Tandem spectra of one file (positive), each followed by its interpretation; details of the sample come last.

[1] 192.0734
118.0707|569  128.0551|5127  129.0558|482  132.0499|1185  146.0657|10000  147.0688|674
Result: Level 4: C7H8F3N3 | [M+H]+. Elutes at 3.1 min.

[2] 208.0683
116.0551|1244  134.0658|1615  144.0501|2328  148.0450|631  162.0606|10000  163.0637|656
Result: Ion C7H9F3N3O+; neutral C7H8F3N3O, RDBE 4; structure open. Elutes at 2.7 min.

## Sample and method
Organism or sample type: Mus musculus
Mass spectrometer: impact
Study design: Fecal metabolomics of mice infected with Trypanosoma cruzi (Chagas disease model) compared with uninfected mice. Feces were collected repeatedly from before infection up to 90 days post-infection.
Method: LC-MS C18 positive ESI, maXis Impact
Material: feces
Infection phase: post
Latitude and longitude as deposited: 32.84 N, 117.26 W
Extract: 50% methanol
Health: Chagas disease (infected)
Time: day 90 post-infection
Treatment: Trypanosoma cruzi infection (CL+Luc)
Tags: Chagas, fecal, Trypanosoma cruzi
Accession: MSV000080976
